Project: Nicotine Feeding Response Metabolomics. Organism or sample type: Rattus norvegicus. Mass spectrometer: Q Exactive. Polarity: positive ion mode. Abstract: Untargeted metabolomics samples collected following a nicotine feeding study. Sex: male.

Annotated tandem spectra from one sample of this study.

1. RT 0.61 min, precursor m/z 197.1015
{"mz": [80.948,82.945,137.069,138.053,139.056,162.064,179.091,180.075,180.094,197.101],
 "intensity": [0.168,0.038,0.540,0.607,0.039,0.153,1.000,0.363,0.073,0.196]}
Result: Level 2: Arginine | C6H14N4O2 | [M+Na]+ | N=C(N)NCCCC(N)C(=O)O. Belongs to Carboxylic acids and derivatives.
Peak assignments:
  137.069: C5H10N2NaO+ (CH4N2O lost)
  138.053: C5H9NNaO2+ (CH5N3 lost)
  179.091: C6H12N4NaO+ (H2O lost)
  180.075: C6H11N3NaO2+ (NH3 lost)
  197.101: precursor

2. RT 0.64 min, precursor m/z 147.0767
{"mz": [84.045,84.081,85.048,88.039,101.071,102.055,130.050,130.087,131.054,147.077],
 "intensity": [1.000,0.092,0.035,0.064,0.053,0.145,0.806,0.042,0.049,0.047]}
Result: Level 2: Glutamine | C5H10N2O3 | [M+H]+ | NC(=O)CCC(N)C(=O)O. Class: Carboxylic acids and derivatives.
Peak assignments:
  84.045: C4H6NO+ (CH5NO2 lost)
  101.071: C4H9N2O+ (CH2O2 lost)
  102.055: C4H8NO2+ (CH3NO lost)
  130.050: C5H8NO3+ (NH3 lost)
  147.077: precursor

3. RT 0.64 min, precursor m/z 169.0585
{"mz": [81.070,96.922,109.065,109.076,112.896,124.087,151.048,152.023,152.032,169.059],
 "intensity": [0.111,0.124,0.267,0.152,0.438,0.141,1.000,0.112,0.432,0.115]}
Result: C5H10N2NaO3+; most likely C5H10N2O3 as [M+Na]+. No structure assigned.
Peak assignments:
  151.048: C5H8N2NaO2+ (H2O lost)
  152.032: C5H7NNaO3+ (NH3 lost)
  169.059: precursor
Possible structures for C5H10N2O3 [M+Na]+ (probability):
  Glutamine, NC(=O)CCC(N)C(=O)O (0.49)
  none of these (0.51)

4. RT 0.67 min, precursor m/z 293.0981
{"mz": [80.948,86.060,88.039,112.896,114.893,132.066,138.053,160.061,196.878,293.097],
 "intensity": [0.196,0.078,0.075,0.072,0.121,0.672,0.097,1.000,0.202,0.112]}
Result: [M+H]+ of C10H16N2O8: EDTA, O=C(O)CN(CCN(CC(=O)O)CC(=O)O)CC(=O)O, or an isomer much like it. Likely class: Carboxylic acids and derivatives.
Peak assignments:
  86.060: C4H8NO+
  88.039: C3H6NO2+
  132.066: C5H10NO3+
  160.061: C6H10NO4+
  293.097: precursor
Possible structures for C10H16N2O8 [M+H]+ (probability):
  EDTA, O=C(O)CN(CCN(CC(=O)O)CC(=O)O)CC(=O)O (0.48)
  O=CC(O)N(CCN(CC(=O)O)CC(=O)O)CC(=O)O (0.04)
  none of these (0.48)

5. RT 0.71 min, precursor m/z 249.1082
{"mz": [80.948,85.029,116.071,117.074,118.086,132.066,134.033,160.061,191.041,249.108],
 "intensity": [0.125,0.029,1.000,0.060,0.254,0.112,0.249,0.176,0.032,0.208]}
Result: C9H17N2O6+; most likely C9H16N2O6 as [M+H]+. No structure assigned. Likely class: Carboxylic acids and derivatives.
Peak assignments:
  116.071: C5H10NO2+
  118.086: C5H12NO2+
  132.066: C5H10NO3+
  160.061: C6H10NO4+ (C3H7NO2 lost)
  249.108: precursor
Possible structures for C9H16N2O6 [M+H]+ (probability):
  2-[2-[bis(carboxymethyl)amino]ethyl-methylamino]acetic acid, CN(CCN(CC(=O)O)CC(=O)O)CC(=O)O (0.44)
  none of these (0.56)
